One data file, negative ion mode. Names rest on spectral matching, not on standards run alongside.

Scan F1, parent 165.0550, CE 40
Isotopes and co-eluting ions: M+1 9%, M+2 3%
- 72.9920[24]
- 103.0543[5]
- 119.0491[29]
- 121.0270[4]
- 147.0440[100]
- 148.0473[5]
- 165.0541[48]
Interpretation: 3-phenyllactic acid, C9H10O3, [M-H]-, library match (level 2). SMILES O=C(O)C(O)Cc1ccccc1 Ambiguous: Tropic acid (O=C(O)C(CO)c1ccccc1) fits too. Elutes at 307 s.
Assigned peaks: m/z 72.9920 C2HO3- | m/z 103.0543 C8H7- | m/z 119.0491 C8H7O- | m/z 147.0440 C9H7O2- | m/z 165.0541 C9H9O3- (precursor)

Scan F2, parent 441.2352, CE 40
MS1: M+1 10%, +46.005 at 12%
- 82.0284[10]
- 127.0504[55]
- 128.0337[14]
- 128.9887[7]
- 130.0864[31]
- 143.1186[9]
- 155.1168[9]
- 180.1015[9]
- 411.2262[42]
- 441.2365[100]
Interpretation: No confident match or formula. Elutes at 307 s.

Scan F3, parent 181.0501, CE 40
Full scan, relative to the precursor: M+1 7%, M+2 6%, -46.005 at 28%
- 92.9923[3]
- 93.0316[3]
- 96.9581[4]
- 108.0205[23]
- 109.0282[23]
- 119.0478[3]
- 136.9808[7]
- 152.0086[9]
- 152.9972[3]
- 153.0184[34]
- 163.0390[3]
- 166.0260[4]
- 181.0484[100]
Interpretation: The ion is C9H9O4-. Elutes at 307 s.
Assigned peaks: m/z 109.0282 C6H5O2- | m/z 119.0478 C8H7O- | m/z 153.0184 C7H5O4- | m/z 163.0390 C9H7O3- | m/z 181.0484 C9H9O4- (precursor)

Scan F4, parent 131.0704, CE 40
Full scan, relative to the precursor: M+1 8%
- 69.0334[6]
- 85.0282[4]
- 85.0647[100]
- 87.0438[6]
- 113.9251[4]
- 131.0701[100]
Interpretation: The ion is C6H11O3-. Elutes at 309 s.
Assigned peaks: m/z 69.0334 C4H5O- | m/z 85.0282 C4H5O2- | m/z 85.0647 C5H9O- | m/z 87.0438 C4H7O2- | m/z 131.0701 C6H11O3- (precursor)

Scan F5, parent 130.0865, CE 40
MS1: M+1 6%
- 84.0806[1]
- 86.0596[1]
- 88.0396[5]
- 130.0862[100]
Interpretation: The ion is C6H12NO2-. Elutes at 307 s.
Assigned peaks: m/z 84.0806 C5H10N- | m/z 86.0596 C4H8NO- | m/z 88.0396 C3H6NO2- | m/z 130.0862 C6H12NO2- (precursor)

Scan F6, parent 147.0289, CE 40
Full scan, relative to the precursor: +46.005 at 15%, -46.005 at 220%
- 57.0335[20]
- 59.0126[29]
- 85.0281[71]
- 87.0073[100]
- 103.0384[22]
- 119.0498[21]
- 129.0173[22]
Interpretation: The ion is C5H7O5-. Elutes at 309 s.
Assigned peaks: m/z 57.0335 C3H5O- | m/z 59.0126 C2H3O2- | m/z 85.0281 C4H5O2- | m/z 87.0073 C3H3O3- | m/z 103.0384 C4H7O3- | m/z 129.0173 C5H5O4-

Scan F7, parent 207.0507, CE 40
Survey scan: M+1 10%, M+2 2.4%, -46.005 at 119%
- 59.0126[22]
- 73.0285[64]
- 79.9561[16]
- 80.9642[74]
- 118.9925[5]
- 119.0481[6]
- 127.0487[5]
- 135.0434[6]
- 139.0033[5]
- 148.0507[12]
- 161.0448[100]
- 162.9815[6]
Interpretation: The ion is C7H11O7-. Elutes at 308 s.
Assigned peaks: m/z 59.0126 C2H3O2- | m/z 73.0285 C3H5O2- | m/z 161.0448 C6H9O5-

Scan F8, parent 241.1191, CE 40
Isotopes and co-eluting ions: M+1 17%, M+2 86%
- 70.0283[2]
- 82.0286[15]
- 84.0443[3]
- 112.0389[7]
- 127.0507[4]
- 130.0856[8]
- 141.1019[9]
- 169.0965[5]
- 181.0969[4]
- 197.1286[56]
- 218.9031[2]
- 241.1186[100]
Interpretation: The ion is C11H17N2O4-. Class: Carboxylic acids and derivatives. Possibly formed in the source. Elutes at 309 s.
Assigned peaks: m/z 70.0283 C3H4NO- | m/z 82.0286 C4H4NO- | m/z 84.0443 C4H6NO- | m/z 112.0389 C5H6NO2- | m/z 127.0507 C5H7N2O2- | m/z 130.0856 C6H12NO2- | m/z 141.1019 C7H13N2O- | m/z 169.0965 C8H13N2O2- | m/z 181.0969 C9H13N2O2- | m/z 197.1286 C10H17N2O2- | m/z 241.1186 C11H17N2O4- (precursor)

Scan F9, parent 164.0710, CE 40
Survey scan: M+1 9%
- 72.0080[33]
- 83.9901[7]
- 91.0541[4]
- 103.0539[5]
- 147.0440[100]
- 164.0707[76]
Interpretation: The ion is C9H10NO2-. Elutes at 309 s.
Assigned peaks: m/z 72.0080 C2H2NO2- | m/z 91.0541 C7H7- | m/z 103.0539 C8H7- | m/z 147.0440 C9H7O2- | m/z 164.0707 C9H10NO2- (precursor)

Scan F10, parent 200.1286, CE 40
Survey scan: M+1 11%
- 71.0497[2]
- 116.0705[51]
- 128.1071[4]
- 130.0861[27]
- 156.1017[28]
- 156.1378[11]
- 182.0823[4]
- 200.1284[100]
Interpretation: C10H18NO3-; most likely C10H19NO3 as [M-H]-. No structure assigned. Elutes at 309 s.
Structure candidates for C10H19NO3 [M-H]-, most likely first: C4:0 N-Acyl Leucine, CCCC(=O)NC(CC(C)C)C(=O)O (0.19) | N-butyryl-isoleucine, CCCC(=O)NC(C(=O)O)C(C)CC (0.04) | other (0.77)
Assigned peaks: m/z 71.0497 C4H7O- | m/z 116.0705 C5H10NO2- | m/z 128.1071 C7H14NO- | m/z 130.0861 C6H12NO2- | m/z 156.1017 C8H14NO2- | m/z 156.1378 C9H18NO- | m/z 200.1284 C10H18NO3- (precursor)

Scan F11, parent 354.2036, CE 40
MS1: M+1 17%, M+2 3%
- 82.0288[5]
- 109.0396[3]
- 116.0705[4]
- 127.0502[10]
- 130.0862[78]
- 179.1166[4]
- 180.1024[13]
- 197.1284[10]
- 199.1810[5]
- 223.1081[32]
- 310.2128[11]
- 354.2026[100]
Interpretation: The ion is C17H28N3O5-. Elutes at 307 s.
Assigned peaks: m/z 82.0288 C4H4NO- | m/z 109.0396 C5H5N2O- | m/z 116.0705 C5H10NO2- | m/z 127.0502 C5H7N2O2- | m/z 130.0862 C6H12NO2- | m/z 179.1166 C10H15N2O- | m/z 180.1024 C10H14NO2- | m/z 197.1284 C10H17N2O2- | m/z 199.1810 C11H23N2O- | m/z 223.1081 C11H15N2O3- | m/z 310.2128 C16H28N3O3- | m/z 354.2026 C17H28N3O5- (precursor)

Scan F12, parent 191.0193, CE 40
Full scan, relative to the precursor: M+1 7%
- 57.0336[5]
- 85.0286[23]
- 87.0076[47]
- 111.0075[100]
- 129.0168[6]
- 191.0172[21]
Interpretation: [M-H]-, C6H8O7, O=C(O)CC(O)(CC(=O)O)C(=O)O, Citric acid [level 2]. Elutes at 307 s.
Assigned peaks: m/z 57.0336 C3H5O- | m/z 85.0286 C4H5O2- | m/z 87.0076 C3H3O3- | m/z 111.0075 C5H3O3- | m/z 191.0172 C6H7O7- (precursor)

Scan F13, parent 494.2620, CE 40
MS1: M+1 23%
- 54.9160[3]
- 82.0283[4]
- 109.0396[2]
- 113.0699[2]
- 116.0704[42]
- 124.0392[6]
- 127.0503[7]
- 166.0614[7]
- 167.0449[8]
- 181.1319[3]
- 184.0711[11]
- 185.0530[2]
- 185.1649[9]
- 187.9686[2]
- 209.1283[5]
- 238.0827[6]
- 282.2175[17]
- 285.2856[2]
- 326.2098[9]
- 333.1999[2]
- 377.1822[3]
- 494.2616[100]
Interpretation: C23H36N5O7-; most likely C23H37N5O7 as [M-H]-. No structure assigned. Elutes at 308 s.
Assigned peaks: m/z 82.0283 C4H4NO- | m/z 109.0396 C5H5N2O- | m/z 116.0704 C5H10NO2- | m/z 124.0392 C6H6NO2- | m/z 127.0503 C5H7N2O2- | m/z 166.0614 C7H8N3O2- | m/z 167.0449 C7H7N2O3- | m/z 184.0711 C7H10N3O3- | m/z 185.1649 C10H21N2O- | m/z 209.1283 C11H17N2O2- | m/z 282.2175 C15H28N3O2- | m/z 326.2098 C21H28NO2- | m/z 333.1999 C15H29N2O6- | m/z 494.2616 C23H36N5O7- (precursor)

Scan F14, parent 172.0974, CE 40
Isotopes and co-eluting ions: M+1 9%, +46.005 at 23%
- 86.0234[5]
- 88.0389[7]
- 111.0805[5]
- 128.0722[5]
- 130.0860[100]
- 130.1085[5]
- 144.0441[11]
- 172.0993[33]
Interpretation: C8H14NO3-; most likely C8H15NO3 as [M-H]-. No structure assigned. Elutes at 308 s.
Structure candidates for C8H15NO3 [M-H]-, most likely first: N-acetyl-l-leucine, CC(=O)NC(CC(C)C)C(=O)O (0.18) | N-Acetyl-allo-isoleucine, CCC(C)C(NC(C)=O)C(=O)O (0.07) | N-acetyl-d-norleucine, CCCCC(NC(C)=O)C(=O)O (0.04) | other (0.71)
Assigned peaks: m/z 86.0234 C3H4NO2- | m/z 88.0389 C3H6NO2- | m/z 111.0805 C7H11O- | m/z 130.0860 C6H12NO2-

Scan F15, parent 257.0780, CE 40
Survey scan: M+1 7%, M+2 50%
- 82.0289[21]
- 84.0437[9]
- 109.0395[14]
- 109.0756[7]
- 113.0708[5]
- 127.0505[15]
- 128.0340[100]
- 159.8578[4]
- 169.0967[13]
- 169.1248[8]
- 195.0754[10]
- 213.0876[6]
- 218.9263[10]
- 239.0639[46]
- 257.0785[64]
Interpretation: Not annotated. Elutes at 307 s.

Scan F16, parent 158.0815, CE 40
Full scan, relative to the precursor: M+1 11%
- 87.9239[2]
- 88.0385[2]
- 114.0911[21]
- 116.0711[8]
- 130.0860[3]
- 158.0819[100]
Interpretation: The ion is C7H12NO3-. Class: Carboxylic acids and derivatives. Elutes at 307 s.
Assigned peaks: m/z 88.0385 C3H6NO2- | m/z 114.0911 C6H12NO- | m/z 116.0711 C5H10NO2- | m/z 130.0860 C6H12NO2- | m/z 158.0819 C7H12NO3- (precursor)

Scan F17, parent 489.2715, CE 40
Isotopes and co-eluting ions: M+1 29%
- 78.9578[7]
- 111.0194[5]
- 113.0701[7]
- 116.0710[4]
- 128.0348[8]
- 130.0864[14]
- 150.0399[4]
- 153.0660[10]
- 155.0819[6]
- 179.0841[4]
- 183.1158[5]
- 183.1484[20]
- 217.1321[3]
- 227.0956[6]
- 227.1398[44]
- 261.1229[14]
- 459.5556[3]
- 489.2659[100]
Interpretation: The ion is C25H37N4O6-. Elutes at 307 s.
Assigned peaks: m/z 111.0194 C4H3N2O2- | m/z 113.0701 C5H9N2O- | m/z 116.0710 C5H10NO2- | m/z 128.0348 C5H6NO3- | m/z 130.0864 C6H12NO2- | m/z 150.0399 C4H8NO5- | m/z 153.0660 C7H9N2O2- | m/z 155.0819 C7H11N2O2- | m/z 179.0841 C14H11- | m/z 183.1158 C14H15- | m/z 183.1484 C10H19N2O- | m/z 217.1321 C13H17N2O- | m/z 227.1398 C11H19N2O3- | m/z 261.1229 C14H17N2O3- | m/z 489.2659 C25H37N4O6- (precursor)

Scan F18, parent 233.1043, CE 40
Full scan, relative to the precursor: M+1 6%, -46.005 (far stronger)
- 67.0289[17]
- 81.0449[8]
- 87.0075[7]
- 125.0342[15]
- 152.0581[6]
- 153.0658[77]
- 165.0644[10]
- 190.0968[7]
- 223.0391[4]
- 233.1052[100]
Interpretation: Tentative: Cyclo(his-pro) (C11H14N4O2, [M-H]-), O=C1NC(Cc2cnc[nH]2)C(=O)N2CCCC12, or a close isomer. Elutes at 308 s.
Assigned peaks: m/z 67.0289 C3H3N2- | m/z 125.0342 C5H5N2O2- | m/z 153.0658 C7H9N2O2- | m/z 165.0644 C8H9N2O2- | m/z 190.0968 C10H12N3O-
